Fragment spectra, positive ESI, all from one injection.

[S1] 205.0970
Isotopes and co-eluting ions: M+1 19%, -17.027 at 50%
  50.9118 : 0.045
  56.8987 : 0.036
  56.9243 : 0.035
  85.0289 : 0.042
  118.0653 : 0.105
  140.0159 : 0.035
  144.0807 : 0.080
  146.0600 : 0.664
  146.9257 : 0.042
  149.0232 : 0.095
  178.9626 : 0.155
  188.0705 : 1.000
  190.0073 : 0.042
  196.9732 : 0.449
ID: Likely formula C11H12N2O2 ([M+H]+, ion C11H13N2O2+). Retention 501 s. Collision energy 35.
Structure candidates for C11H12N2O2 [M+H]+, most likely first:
  Tryptophan, NC(Cc1c[nH]c2ccccc12)C(=O)O: 30%
  2-(1H-indol-3-ylmethylamino)acetic acid, O=C(O)CNCc1c[nH]c2ccccc12: 16%
  not listed: 54%
Fragment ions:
  188.0705: C11H10NO2+ loss of NH3
  146.0600: C9H8NO+ loss of C2H5NO
  144.0807: C10H10N+ loss of CH3NO2
  118.0653: C8H8N+ loss of C3H5NO2
  85.0289: C4H5O2+

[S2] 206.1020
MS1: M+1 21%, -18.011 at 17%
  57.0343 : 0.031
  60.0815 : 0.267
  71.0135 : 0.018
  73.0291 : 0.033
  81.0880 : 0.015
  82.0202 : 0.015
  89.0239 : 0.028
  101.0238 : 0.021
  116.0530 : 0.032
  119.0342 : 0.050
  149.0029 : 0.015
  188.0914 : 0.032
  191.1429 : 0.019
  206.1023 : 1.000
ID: Ion formula C8H16NO5+; adduct and structure open. Retention 685 s. Collision energy 35.
Fragment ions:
  206.1023: precursor
  188.0914: C8H14NO4+ loss of H2O
  119.0342: C4H7O4+ loss of C4H9NO
  101.0238: C4H5O3+
  89.0239: C3H5O3+
  73.0291: C3H5O2+
  71.0135: C3H3O2+
  60.0815: C3H10N+
  57.0343: C3H5O+

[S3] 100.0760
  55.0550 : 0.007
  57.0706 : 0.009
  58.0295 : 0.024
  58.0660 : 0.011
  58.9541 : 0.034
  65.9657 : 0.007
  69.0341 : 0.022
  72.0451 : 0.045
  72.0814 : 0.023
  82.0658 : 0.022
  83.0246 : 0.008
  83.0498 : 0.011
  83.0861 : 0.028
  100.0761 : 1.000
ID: Ion formula C5H10NO+; adduct and structure open. Retention 597 s. Collision energy 35.
Fragment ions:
  100.0761: precursor
  83.0498: C5H7O+ loss of NH3
  82.0658: C5H8N+ loss of H2O
  72.0814: C4H10N+ loss of CO
  72.0451: C3H6NO+ loss of C2H4
  69.0341: C4H5O+ loss of CH5N
  58.0660: C3H8N+ loss of C2H2O
  58.0295: C2H4NO+ loss of C3H6
  57.0706: C4H9+ loss of HNCO
  55.0550: C4H7+ loss of CH3NO

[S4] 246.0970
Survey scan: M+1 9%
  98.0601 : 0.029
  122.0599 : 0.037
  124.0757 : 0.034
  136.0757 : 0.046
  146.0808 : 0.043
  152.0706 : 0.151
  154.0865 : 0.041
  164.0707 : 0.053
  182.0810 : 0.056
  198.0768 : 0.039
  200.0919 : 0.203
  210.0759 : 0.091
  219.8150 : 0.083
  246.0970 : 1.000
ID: Likely formula C10H15NO6 ([M+H]+, ion C10H16NO6+). Likely class: Carboxylic acids and derivatives. Retention 584 s. Collision energy 35.
Structure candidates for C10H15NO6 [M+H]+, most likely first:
  Mycosporine glycine, COC1=C(NCC(=O)O)CC(O)(CO)CC1=O: 29%
  not listed: 71%
Fragment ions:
  246.0970: precursor
  210.0759: C10H12NO4+ loss of 2 H2O
  200.0919: C9H14NO4+ loss of CH2O2
  198.0768: C9H12NO4+ loss of CH4O2
  182.0810: C9H12NO3+ loss of CH2O2 + H2O
  164.0707: C9H10NO2+ loss of CH6O4
  154.0865: C8H12NO2+ loss of C2H4O4
  152.0706: C8H10NO2+ loss of C2H6O4
  146.0808: C6H12NO3+
  136.0757: C8H10NO+
  124.0757: C7H10NO+
  122.0599: C7H8NO+
  98.0601: C5H8NO+

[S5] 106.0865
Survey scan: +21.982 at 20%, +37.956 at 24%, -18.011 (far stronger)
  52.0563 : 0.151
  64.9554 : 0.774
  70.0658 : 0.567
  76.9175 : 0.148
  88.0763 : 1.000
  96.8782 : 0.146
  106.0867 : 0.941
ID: Ion formula C4H12NO2+; adduct and structure open. This ion alone may not settle the call. Retention 1386 s. Collision energy 35.
Fragment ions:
  106.0867: precursor
  88.0763: C4H10NO+ loss of H2O
  70.0658: C4H8N+ loss of 2 H2O

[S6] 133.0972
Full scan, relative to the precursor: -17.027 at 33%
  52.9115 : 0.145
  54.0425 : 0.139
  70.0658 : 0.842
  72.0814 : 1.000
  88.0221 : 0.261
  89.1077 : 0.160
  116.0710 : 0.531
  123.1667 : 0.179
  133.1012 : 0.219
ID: Likely formula C5H12N2O2 ([M+H]+, ion C5H13N2O2+). Likely class: Carboxylic acids and derivatives. Retention 1012 s. Collision energy 35.
Structure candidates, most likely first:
  Ornithine, NCCCC(N)C(=O)O as [M+H]+: 30%
  Proline, O=C(O)C1CCCN1 as [M+NH4]+: 9%
  2-(1-aminoethylamino)propanoic acid, CC(N)NC(C)C(=O)O as [M+H]+: 4%
  not listed: 57%
Fragment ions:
  116.0710: C5H10NO2+ loss of NH3
  89.1077: C4H13N2+ loss of CO2
  72.0814: C4H10N+ loss of CH3NO2
  70.0658: C4H8N+ loss of CH5NO2

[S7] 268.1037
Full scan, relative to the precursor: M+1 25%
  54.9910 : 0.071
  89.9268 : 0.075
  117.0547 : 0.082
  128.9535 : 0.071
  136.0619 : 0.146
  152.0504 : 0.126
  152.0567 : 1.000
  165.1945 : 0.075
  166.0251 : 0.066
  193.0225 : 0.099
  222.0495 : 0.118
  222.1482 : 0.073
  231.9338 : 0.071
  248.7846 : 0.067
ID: Ion formula C10H14N5O4+; adduct and structure open. Retention 482 s. Collision energy 35.
Structure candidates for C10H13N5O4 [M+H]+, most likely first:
  2'-Deoxyguanosine, N=c1nc(O)c2ncn(C3CC(O)C(CO)O3)c2[nH]1: 19%
  Nc1nc(=O)c2ncn(C3OC(CO)CC3O)c2[nH]1: 9%
  Oxetanocin G, N=c1nc(O)c2ncn(C3OC(CO)C3CO)c2[nH]1: 7%
  not listed: 65%
Fragment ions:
  166.0251: C6H4N3O3+
  152.0567: C5H6N5O+
  136.0619: C5H6N5+
  117.0547: C5H9O3+

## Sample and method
Mass spectrometer: Q Exactive
Preparation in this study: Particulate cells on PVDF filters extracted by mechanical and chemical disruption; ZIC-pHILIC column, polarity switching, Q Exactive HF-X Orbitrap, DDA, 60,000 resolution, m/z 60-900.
This injection: dose: 90 nM; setting: Puget Sound seawater, 8 m depth, summer; latitude and longitude as deposited: 48.15 N, 123.01 W; method: HILIC positive mode DDA; treatment: 13C7,15N-labelled homarine; time: 12 hours; material: marine particulate matter on filter
Dataset: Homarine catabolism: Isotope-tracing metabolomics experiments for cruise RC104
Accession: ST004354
